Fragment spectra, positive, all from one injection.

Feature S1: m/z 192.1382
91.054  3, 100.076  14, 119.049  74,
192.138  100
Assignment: [M+H]+ of C12H17NO: DEET, CCN(CC)C(=O)c1cccc(C)c1. Class: Benzene and substituted derivatives. Estimated probability 0.94. Retention time: 7.5 min.
Peak formulas, by exact mass: 192.138 C12H18NO+ precursor; 119.049 C8H7O+ (piece *C(=O)c1cccc(C)c1); 100.076 C5H10NO+ (piece *C(=O)N(CC)CC)
Chance of each structure for C12H17NO [M+H]+: 94% DEET, CCN(CC)C(=O)c1cccc(C)c1; 6% something else

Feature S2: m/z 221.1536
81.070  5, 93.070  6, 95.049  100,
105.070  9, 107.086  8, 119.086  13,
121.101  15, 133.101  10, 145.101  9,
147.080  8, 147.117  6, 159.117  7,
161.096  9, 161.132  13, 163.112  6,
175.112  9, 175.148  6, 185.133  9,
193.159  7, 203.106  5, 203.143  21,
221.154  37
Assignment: Composition C14H21O2+; not identified further. Estimated probability 1.00. Retention time: 7.5 min.
Peak formulas, by exact mass: 221.154 C14H21O2+ precursor; 203.143 C14H19O+ loss of H2O; 193.159 C13H21O+ loss of CO; 185.133 C14H17+ loss of 2 H2O; 175.148 C13H19+ loss of CH2O2; 175.112 C12H15O+ loss of C2H6O; 163.112 C11H15O+ loss of C3H6O; 161.132 C12H17+ loss of C2H4O2; 161.096 C11H13O+ loss of C3H8O; 159.117 C12H15+ loss of C2H6O2; 147.117 C11H15+ loss of C3H6O2; 147.080 C10H11O+ loss of C4H10O; 145.101 C11H13+ loss of C3H8O2; 133.101 C10H13+ loss of C4H8O2; 121.101 C9H13+; 119.086 C9H11+; 107.086 C8H11+; 105.070 C8H9+; 95.049 C6H7O+; 93.070 C7H9+; 81.070 C6H9+

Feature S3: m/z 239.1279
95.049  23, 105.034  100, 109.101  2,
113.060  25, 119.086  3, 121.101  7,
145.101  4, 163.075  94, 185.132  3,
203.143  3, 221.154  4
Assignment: Likely formula C13H18O4 ([M+H]+, ion C13H19O4+). Class: Benzene and substituted derivatives. Estimated probability 0.99. Retention time: 7.6 min.
Peak formulas, by exact mass: 163.075 C10H11O2+ loss of C3H8O2; 121.101 C9H13+; 113.060 C6H9O2+; 105.034 C7H5O+; 95.049 C6H7O+

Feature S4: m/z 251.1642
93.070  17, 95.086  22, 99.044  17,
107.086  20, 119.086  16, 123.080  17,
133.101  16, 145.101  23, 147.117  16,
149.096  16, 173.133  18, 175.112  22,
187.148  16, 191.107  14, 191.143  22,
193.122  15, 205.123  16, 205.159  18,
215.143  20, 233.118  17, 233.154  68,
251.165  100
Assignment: Likely formula C15H22O3 ([M+H]+, ion C15H23O3+). Estimated probability 0.76. Retention time: 7.6 min.
Peak formulas, by exact mass: 251.165 C15H23O3+ precursor; 233.154 C15H21O2+ loss of H2O; 215.143 C15H19O+ loss of 2 H2O; 205.159 C14H21O+ loss of CH2O2; 205.123 C13H17O2+ loss of C2H6O; 193.122 C12H17O2+ loss of C3H6O; 191.143 C13H19O+ loss of C2H4O2; 191.107 C12H15O2+ loss of C3H8O; 187.148 C14H19+ loss of CH2O2 + H2O; 175.112 C12H15O+ loss of C3H8O2; 173.133 C13H17+ loss of C2H6O3; 149.096 C10H13O+; 147.117 C11H15+; 145.101 C11H13+; 133.101 C10H13+; 123.080 C8H11O+; 119.086 C9H11+; 107.086 C8H11+; 99.044 C5H7O2+; 95.086 C7H11+; 93.070 C7H9+

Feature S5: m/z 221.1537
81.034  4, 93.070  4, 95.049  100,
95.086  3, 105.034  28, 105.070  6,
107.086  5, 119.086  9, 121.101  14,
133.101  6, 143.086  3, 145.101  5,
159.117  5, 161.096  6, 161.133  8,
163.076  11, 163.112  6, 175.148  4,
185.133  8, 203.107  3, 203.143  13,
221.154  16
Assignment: Composition C14H21O2+; not identified further. Estimated probability 1.00. Retention time: 7.6 min.
Peak formulas, by exact mass: 221.154 C14H21O2+ precursor; 203.143 C14H19O+ loss of H2O; 185.133 C14H17+ loss of 2 H2O; 163.112 C11H15O+ loss of C3H6O; 163.076 C10H11O2+ loss of C4H10; 161.133 C12H17+ loss of C2H4O2; 161.096 C11H13O+ loss of C3H8O; 159.117 C12H15+ loss of C2H6O2; 145.101 C11H13+ loss of C3H8O2; 133.101 C10H13+ loss of C4H8O2; 121.101 C9H13+; 119.086 C9H11+; 107.086 C8H11+; 105.070 C8H9+; 105.034 C7H5O+; 95.049 C6H7O+; 81.034 C5H5O+

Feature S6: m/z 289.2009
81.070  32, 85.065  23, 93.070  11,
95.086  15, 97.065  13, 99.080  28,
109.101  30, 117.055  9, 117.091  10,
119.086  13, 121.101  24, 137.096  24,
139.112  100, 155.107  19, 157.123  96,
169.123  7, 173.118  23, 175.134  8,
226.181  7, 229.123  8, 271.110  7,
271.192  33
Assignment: Composition C15H29O5+; not identified further. Estimated probability 0.98. Retention time: 7.7 min.
Peak formulas, by exact mass: 271.192 C15H27O4+ loss of H2O; 175.134 C9H19O3+; 173.118 C9H17O3+; 169.123 C10H17O2+; 157.123 C9H17O2+; 155.107 C9H15O2+; 139.112 C9H15O+; 137.096 C9H13O+; 121.101 C9H13+; 119.086 C9H11+; 117.091 C6H13O2+; 117.055 C5H9O3+; 109.101 C8H13+; 99.080 C6H11O+; 97.065 C6H9O+; 95.086 C7H11+; 93.070 C7H9+; 85.065 C5H9O+; 81.070 C6H9+

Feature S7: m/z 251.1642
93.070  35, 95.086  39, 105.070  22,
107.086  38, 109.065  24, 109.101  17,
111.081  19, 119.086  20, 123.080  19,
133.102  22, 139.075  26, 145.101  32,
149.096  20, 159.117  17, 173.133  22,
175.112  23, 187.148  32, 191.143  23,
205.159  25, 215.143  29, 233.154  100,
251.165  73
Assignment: Composition C15H23O3+; not identified further. Estimated probability 1.00. Retention time: 7.7 min.
Peak formulas, by exact mass: 251.165 C15H23O3+ precursor; 233.154 C15H21O2+ loss of H2O; 215.143 C15H19O+ loss of 2 H2O; 205.159 C14H21O+ loss of CH2O2; 191.143 C13H19O+ loss of C2H4O2; 187.148 C14H19+ loss of CH2O2 + H2O; 175.112 C12H15O+ loss of C3H8O2; 173.133 C13H17+ loss of C2H6O3; 159.117 C12H15+ loss of C3H8O3; 149.096 C10H13O+; 145.101 C11H13+; 139.075 C8H11O2+; 133.102 C10H13+; 123.080 C8H11O+; 119.086 C9H11+; 111.081 C7H11O+; 109.101 C8H13+; 109.065 C7H9O+; 107.086 C8H11+; 105.070 C8H9+; 95.086 C7H11+; 93.070 C7H9+

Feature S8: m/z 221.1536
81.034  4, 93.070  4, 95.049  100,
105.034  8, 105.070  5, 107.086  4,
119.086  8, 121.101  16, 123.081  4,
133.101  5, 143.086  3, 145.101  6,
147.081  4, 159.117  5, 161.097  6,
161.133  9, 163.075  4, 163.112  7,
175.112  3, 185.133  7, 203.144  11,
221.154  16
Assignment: Composition C14H21O2+; not identified further. Estimated probability 1.00. Retention time: 7.7 min.
Peak formulas, by exact mass: 221.154 C14H21O2+ precursor; 203.144 C14H19O+ loss of H2O; 185.133 C14H17+ loss of 2 H2O; 163.112 C11H15O+ loss of C3H6O; 161.133 C12H17+ loss of C2H4O2; 161.097 C11H13O+ loss of C3H8O; 159.117 C12H15+ loss of C2H6O2; 147.081 C10H11O+ loss of C4H10O; 145.101 C11H13+ loss of C3H8O2; 133.101 C10H13+ loss of C4H8O2; 123.081 C8H11O+ loss of C6H10O; 121.101 C9H13+; 119.086 C9H11+; 107.086 C8H11+; 105.070 C8H9+; 105.034 C7H5O+; 95.049 C6H7O+

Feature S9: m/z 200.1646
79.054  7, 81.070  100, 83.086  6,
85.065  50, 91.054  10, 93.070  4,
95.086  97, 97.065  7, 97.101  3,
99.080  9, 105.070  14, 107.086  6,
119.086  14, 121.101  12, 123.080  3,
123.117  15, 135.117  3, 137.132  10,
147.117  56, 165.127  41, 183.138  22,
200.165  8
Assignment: Composition C11H22NO2+; not identified further. Estimated probability 0.96. Retention time: 7.8 min.
Peak formulas, by exact mass: 200.165 C11H22NO2+ precursor; 183.138 C11H19O2+ loss of NH3; 165.127 C11H17O+ loss of H2O + NH3; 147.117 C11H15+ loss of 2 H2O + NH3; 137.132 C10H17+ loss of CH5NO2; 123.117 C9H15+ loss of C2H7NO2; 121.101 C9H13+ loss of C2H9NO2; 119.086 C9H11+ loss of C2H11NO2; 107.086 C8H11+ loss of C3H11NO2; 105.070 C8H9+ loss of C3H13NO2; 99.080 C6H11O+; 97.065 C6H9O+; 95.086 C7H11+; 93.070 C7H9+; 91.054 C7H7+; 85.065 C5H9O+; 83.086 C6H11+; 81.070 C6H9+; 79.054 C6H7+

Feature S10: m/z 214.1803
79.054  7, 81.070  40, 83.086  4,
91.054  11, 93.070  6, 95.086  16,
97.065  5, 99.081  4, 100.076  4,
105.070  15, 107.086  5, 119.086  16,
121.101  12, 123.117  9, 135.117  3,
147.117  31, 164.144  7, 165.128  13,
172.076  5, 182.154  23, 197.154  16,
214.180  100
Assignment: Composition C12H24NO2+; not identified further. Estimated probability 1.00. Retention time: 7.8 min.
Peak formulas, by exact mass: 214.180 C12H24NO2+ precursor; 197.154 C12H21O2+ loss of NH3; 182.154 C11H20NO+ loss of CH4O; 165.128 C11H17O+ loss of CH7NO; 164.144 C11H18N+ loss of CH6O2; 147.117 C11H15+ loss of CH9NO2; 135.117 C10H15+ loss of C2H9NO2; 123.117 C9H15+ loss of C3H9NO2; 121.101 C9H13+ loss of C3H11NO2; 119.086 C9H11+ loss of C3H13NO2; 107.086 C8H11+; 105.070 C8H9+; 100.076 C5H10NO+; 99.081 C6H11O+; 97.065 C6H9O+; 95.086 C7H11+; 93.070 C7H9+; 91.054 C7H7+; 83.086 C6H11+; 81.070 C6H9+; 79.054 C6H7+

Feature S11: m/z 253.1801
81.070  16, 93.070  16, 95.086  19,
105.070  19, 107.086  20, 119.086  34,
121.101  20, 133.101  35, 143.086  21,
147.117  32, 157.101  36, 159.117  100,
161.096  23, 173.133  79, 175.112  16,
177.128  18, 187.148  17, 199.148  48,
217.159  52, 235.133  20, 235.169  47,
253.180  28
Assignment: Composition C15H25O3+; not identified further. Estimated probability 1.00. Retention time: 7.8 min.
Peak formulas, by exact mass: 253.180 C15H25O3+ precursor; 235.169 C15H23O2+ loss of H2O; 217.159 C15H21O+ loss of 2 H2O; 199.148 C15H19+ loss of 3 H2O; 187.148 C14H19+ loss of CH6O3; 177.128 C12H17O+ loss of C3H8O2; 175.112 C12H15O+ loss of C3H10O2; 173.133 C13H17+ loss of C2H8O3; 159.117 C12H15+ loss of C3H10O3; 157.101 C12H13+ loss of C3H12O3; 147.117 C11H15+; 133.101 C10H13+; 121.101 C9H13+; 119.086 C9H11+; 107.086 C8H11+; 105.070 C8H9+; 95.086 C7H11+; 93.070 C7H9+; 81.070 C6H9+

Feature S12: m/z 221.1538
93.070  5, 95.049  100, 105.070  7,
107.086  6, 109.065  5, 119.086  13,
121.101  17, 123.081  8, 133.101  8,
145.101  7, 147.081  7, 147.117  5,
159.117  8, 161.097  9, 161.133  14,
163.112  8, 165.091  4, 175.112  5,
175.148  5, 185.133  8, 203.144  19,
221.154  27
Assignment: Composition C14H21O2+; not identified further. Estimated probability 1.00. Retention time: 7.8 min.
Peak formulas, by exact mass: 221.154 C14H21O2+ precursor; 203.144 C14H19O+ loss of H2O; 185.133 C14H17+ loss of 2 H2O; 175.148 C13H19+ loss of CH2O2; 175.112 C12H15O+ loss of C2H6O; 165.091 C10H13O2+ loss of C4H8; 163.112 C11H15O+ loss of C3H6O; 161.133 C12H17+ loss of C2H4O2; 161.097 C11H13O+ loss of C3H8O; 159.117 C12H15+ loss of C2H6O2; 147.117 C11H15+ loss of C3H6O2; 147.081 C10H11O+ loss of C4H10O; 145.101 C11H13+ loss of C3H8O2; 133.101 C10H13+ loss of C4H8O2; 123.081 C8H11O+ loss of C6H10O; 121.101 C9H13+; 119.086 C9H11+; 109.065 C7H9O+; 107.086 C8H11+; 105.070 C8H9+; 95.049 C6H7O+; 93.070 C7H9+

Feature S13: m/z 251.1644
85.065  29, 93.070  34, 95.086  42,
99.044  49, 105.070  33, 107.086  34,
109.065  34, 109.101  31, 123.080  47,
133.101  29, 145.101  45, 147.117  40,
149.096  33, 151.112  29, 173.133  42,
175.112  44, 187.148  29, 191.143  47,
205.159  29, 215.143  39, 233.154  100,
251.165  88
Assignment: Likely formula C15H22O3 ([M+H]+, ion C15H23O3+). Estimated probability 0.86. Retention time: 7.8 min.
Peak formulas, by exact mass: 251.165 C15H23O3+ precursor; 233.154 C15H21O2+ loss of H2O; 215.143 C15H19O+ loss of 2 H2O; 205.159 C14H21O+ loss of CH2O2; 191.143 C13H19O+ loss of C2H4O2; 187.148 C14H19+ loss of CH2O2 + H2O; 175.112 C12H15O+ loss of C3H8O2; 173.133 C13H17+ loss of C2H6O3; 151.112 C10H15O+; 149.096 C10H13O+; 147.117 C11H15+; 145.101 C11H13+; 133.101 C10H13+; 123.080 C8H11O+; 109.101 C8H13+; 109.065 C7H9O+; 107.086 C8H11+; 105.070 C8H9+; 99.044 C5H7O2+; 95.086 C7H11+; 93.070 C7H9+; 85.065 C5H9O+

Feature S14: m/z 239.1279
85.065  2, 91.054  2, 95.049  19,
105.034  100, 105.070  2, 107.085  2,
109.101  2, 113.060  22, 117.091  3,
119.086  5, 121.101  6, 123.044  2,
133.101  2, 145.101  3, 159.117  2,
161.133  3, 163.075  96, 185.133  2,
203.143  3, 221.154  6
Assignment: Likely formula C13H18O4 ([M+H]+, ion C13H19O4+). Class: Benzene and substituted derivatives. Estimated probability 0.99. Retention time: 7.9 min.
Peak formulas, by exact mass: 163.075 C10H11O2+ loss of C3H8O2; 121.101 C9H13+; 119.086 C9H11+; 113.060 C6H9O2+; 105.034 C7H5O+; 95.049 C6H7O+

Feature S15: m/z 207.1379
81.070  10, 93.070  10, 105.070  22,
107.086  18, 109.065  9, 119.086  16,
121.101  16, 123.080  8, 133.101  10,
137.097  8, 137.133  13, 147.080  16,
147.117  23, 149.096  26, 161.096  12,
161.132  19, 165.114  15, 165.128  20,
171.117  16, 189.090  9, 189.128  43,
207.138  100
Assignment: Composition C13H19O2+; not identified further. Estimated probability 1.00. Retention time: 7.9 min.
Peak formulas, by exact mass: 207.138 C13H19O2+ precursor; 189.128 C13H17O+ loss of H2O; 171.117 C13H15+ loss of 2 H2O; 165.128 C11H17O+ loss of C2H2O; 161.132 C12H17+ loss of CH2O2; 161.096 C11H13O+ loss of C2H6O; 149.096 C10H13O+ loss of C3H6O; 147.117 C11H15+ loss of C2H4O2; 147.080 C10H11O+ loss of C3H8O; 137.133 C10H17+ loss of C3H2O2; 137.097 C9H13O+ loss of C4H6O; 133.101 C10H13+ loss of C3H6O2; 123.080 C8H11O+ loss of C5H8O; 121.101 C9H13+ loss of C4H6O2; 119.086 C9H11+ loss of C4H8O2; 109.065 C7H9O+ loss of C6H10O; 107.086 C8H11+; 105.070 C8H9+; 93.070 C7H9+; 81.070 C6H9+

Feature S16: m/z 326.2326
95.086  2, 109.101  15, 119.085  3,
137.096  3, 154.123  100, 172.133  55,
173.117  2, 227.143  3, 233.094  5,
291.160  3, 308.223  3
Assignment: Composition C18H32NO4+; not identified further. Estimated probability 1.00. Retention time: 7.9 min.
Peak formulas, by exact mass: 172.133 C9H18NO2+; 154.123 C9H16NO+; 109.101 C8H13+

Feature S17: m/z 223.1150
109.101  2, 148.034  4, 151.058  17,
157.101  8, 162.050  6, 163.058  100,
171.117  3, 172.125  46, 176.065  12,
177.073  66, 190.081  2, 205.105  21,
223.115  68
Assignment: Composition C13H19OS+; not identified further. Class: Thiophenols. Estimated probability 1.00. Retention time: 8.0 min.
Peak formulas, by exact mass: 223.115 C13H19OS+ precursor; 205.105 C13H17S+ loss of H2O; 177.073 C11H13S+ loss of C2H6O; 176.065 C11H12S+•; 172.125 C13H16+•; 163.058 C10H11S+ loss of C3H8O; 157.101 C12H13+ loss of CH6OS; 151.058 C9H11S+ loss of C4H8O

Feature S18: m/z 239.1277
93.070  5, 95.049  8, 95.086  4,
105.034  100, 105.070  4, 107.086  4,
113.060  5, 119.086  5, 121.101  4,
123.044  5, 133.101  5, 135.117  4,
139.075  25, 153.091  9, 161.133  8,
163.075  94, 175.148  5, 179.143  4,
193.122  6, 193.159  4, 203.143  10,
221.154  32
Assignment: Likely formula C13H18O4 ([M+H]+, ion C13H19O4+). Class: Benzene and substituted derivatives. Estimated probability 0.94. Retention time: 8.0 min.
Peak formulas, by exact mass: 193.122 C12H17O2+ loss of CH2O2; 163.075 C10H11O2+ loss of C3H8O2; 161.133 C12H17+ loss of CH2O4; 153.091 C9H13O2+ loss of C4H6O2; 139.075 C8H11O2+; 133.101 C10H13+; 123.044 C7H7O2+; 119.086 C9H11+; 113.060 C6H9O2+; 107.086 C8H11+; 105.034 C7H5O+; 95.086 C7H11+; 95.049 C6H7O+; 93.070 C7H9+

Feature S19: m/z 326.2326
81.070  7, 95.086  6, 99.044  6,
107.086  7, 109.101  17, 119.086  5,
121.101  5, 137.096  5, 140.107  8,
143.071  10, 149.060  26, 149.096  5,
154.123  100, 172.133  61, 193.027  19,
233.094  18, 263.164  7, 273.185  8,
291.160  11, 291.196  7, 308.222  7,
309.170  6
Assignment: Composition C18H32NO4+; not identified further. Estimated probability 1.00. Retention time: 8.0 min.
Peak formulas, by exact mass: 308.222 C18H30NO3+ loss of H2O; 291.196 C18H27O3+ loss of H2O + NH3; 273.185 C18H25O2+ loss of 2 H2O + NH3; 263.164 C16H23O3+ loss of C2H9NO; 172.133 C9H18NO2+; 154.123 C9H16NO+; 149.096 C10H13O+; 149.060 C9H9O2+; 143.071 C7H11O3+; 140.107 C8H14NO+; 137.096 C9H13O+; 121.101 C9H13+; 119.086 C9H11+; 109.101 C8H13+; 107.086 C8H11+; 99.044 C5H7O2+; 95.086 C7H11+; 81.070 C6H9+

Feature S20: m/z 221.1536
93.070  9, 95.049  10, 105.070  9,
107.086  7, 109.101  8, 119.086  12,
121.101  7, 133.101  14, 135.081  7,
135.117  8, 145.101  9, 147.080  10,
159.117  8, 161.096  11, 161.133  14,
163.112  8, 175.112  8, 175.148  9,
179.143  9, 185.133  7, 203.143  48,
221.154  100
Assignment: Composition C14H21O2+; not identified further. Estimated probability 0.99. Retention time: 8.0 min.
Peak formulas, by exact mass: 221.154 C14H21O2+ precursor; 203.143 C14H19O+ loss of H2O; 185.133 C14H17+ loss of 2 H2O; 179.143 C12H19O+ loss of C2H2O; 175.148 C13H19+ loss of CH2O2; 175.112 C12H15O+ loss of C2H6O; 163.112 C11H15O+ loss of C3H6O; 161.133 C12H17+ loss of C2H4O2; 161.096 C11H13O+ loss of C3H8O; 159.117 C12H15+ loss of C2H6O2; 147.080 C10H11O+ loss of C4H10O; 145.101 C11H13+ loss of C3H8O2; 135.117 C10H15+ loss of C4H6O2; 135.081 C9H11O+ loss of C5H10O; 133.101 C10H13+ loss of C4H8O2; 121.101 C9H13+; 119.086 C9H11+; 109.101 C8H13+; 107.086 C8H11+; 105.070 C8H9+; 95.049 C6H7O+; 93.070 C7H9+

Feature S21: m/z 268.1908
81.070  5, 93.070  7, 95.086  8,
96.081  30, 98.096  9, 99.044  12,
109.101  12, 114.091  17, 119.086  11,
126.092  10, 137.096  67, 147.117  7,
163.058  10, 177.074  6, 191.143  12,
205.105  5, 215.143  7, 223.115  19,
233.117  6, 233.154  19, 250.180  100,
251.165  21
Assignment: Composition C15H26NO3+; not identified further. Estimated probability 1.00. Retention time: 8.0 min.
Peak formulas, by exact mass: 251.165 C15H23O3+ loss of NH3; 250.180 C15H24NO2+ loss of H2O; 233.154 C15H21O2+ loss of H2O + NH3; 215.143 C15H19O+ loss of 2 H2O + NH3; 191.143 C13H19O+ loss of C2H7NO2; 147.117 C11H15+; 137.096 C9H13O+; 126.092 C7H12NO+; 119.086 C9H11+; 114.091 C6H12NO+; 109.101 C8H13+; 99.044 C5H7O2+; 98.096 C6H12N+; 96.081 C6H10N+; 95.086 C7H11+; 93.070 C7H9+; 81.070 C6H9+

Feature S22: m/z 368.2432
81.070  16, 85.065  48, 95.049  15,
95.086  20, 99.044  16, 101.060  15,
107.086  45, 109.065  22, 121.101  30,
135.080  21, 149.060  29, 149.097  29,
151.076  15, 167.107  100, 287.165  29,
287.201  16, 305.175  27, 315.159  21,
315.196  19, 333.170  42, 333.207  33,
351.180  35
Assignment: Likely formula C20H30O5 ([M+NH4]+, ion C20H34NO5+). Estimated probability 0.98. Retention time: 8.0 min.
Peak formulas, by exact mass: 333.207 C20H29O4+ loss of H2O + NH3; 315.196 C20H27O3+ loss of 2 H2O + NH3; 305.175 C18H25O4+ loss of C2H9NO; 287.201 C19H27O2+ loss of CH7NO3; 287.165 C18H23O3+ loss of C2H11NO2; 167.107 C10H15O2+; 151.076 C9H11O2+; 149.097 C10H13O+; 149.060 C9H9O2+; 135.080 C9H11O+; 121.101 C9H13+; 109.065 C7H9O+; 107.086 C8H11+; 101.060 C5H9O2+; 99.044 C5H7O2+; 95.086 C7H11+; 95.049 C6H7O+; 85.065 C5H9O+; 81.070 C6H9+

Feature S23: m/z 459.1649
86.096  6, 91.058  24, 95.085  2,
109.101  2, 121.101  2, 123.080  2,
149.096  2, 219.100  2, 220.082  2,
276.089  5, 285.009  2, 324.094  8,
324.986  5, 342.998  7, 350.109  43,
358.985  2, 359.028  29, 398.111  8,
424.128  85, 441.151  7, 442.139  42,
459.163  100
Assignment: C26H24FN4OS+ fits the precursor and fragments; [M+H]+ of C26H23FN4OS. Structure not assigned. Retention time: 8.1 min.
Peak formulas, by exact mass: 459.163 C26H24FN4OS+ precursor; 442.139 C26H21FN3OS+ loss of NH3; 424.128 C26H19FN3S+ loss of H2O + NH3; 398.111 C24H17FN3S+ loss of C2H7NO; 350.109 C23H13FN3+; 324.094 C21H11FN3+; 91.058 C4H11S+; 86.096 C5H12N+

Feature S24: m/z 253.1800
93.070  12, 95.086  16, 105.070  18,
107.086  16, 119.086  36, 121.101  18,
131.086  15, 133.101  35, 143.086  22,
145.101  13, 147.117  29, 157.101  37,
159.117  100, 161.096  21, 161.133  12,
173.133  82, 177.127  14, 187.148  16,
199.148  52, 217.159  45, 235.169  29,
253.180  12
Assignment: Composition C15H25O3+; not identified further. Estimated probability 1.00. Retention time: 8.1 min.
Peak formulas, by exact mass: 253.180 C15H25O3+ precursor; 235.169 C15H23O2+ loss of H2O; 217.159 C15H21O+ loss of 2 H2O; 199.148 C15H19+ loss of 3 H2O; 187.148 C14H19+ loss of CH6O3; 177.127 C12H17O+ loss of C3H8O2; 173.133 C13H17+ loss of C2H8O3; 161.133 C12H17+ loss of C3H8O3; 159.117 C12H15+ loss of C3H10O3; 157.101 C12H13+ loss of C3H12O3; 147.117 C11H15+; 133.101 C10H13+; 131.086 C10H11+; 121.101 C9H13+; 119.086 C9H11+; 107.086 C8H11+; 105.070 C8H9+; 95.086 C7H11+; 93.070 C7H9+

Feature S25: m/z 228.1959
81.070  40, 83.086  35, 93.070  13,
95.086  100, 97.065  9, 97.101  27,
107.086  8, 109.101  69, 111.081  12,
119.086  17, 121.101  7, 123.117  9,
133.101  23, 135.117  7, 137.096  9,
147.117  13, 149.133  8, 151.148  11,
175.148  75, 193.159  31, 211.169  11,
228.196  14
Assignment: Composition C13H26NO2+; not identified further. Class: Fatty Acyls. Estimated probability 1.00. Retention time: 8.1 min.
Peak formulas, by exact mass: 228.196 C13H26NO2+ precursor; 211.169 C13H23O2+ loss of NH3; 193.159 C13H21O+ loss of H2O + NH3; 175.148 C13H19+ loss of 2 H2O + NH3; 151.148 C11H19+ loss of C2H7NO2; 149.133 C11H17+ loss of C2H9NO2; 147.117 C11H15+ loss of C2H11NO2; 135.117 C10H15+ loss of C3H11NO2; 133.101 C10H13+ loss of C3H13NO2; 123.117 C9H15+; 121.101 C9H13+; 119.086 C9H11+; 111.081 C7H11O+; 109.101 C8H13+; 107.086 C8H11+; 97.101 C7H13+; 97.065 C6H9O+; 95.086 C7H11+; 93.070 C7H9+; 83.086 C6H11+; 81.070 C6H9+

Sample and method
Source given for the study: environmental samples
Acquired on: Q Exactive
Study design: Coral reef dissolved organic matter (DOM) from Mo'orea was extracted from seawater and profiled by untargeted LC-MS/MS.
Setting: coral reef, Mo'orea
Method: Q Exactive LC-MS/MS, PPL extract
Material: seawater DOM (PPL extract)
Data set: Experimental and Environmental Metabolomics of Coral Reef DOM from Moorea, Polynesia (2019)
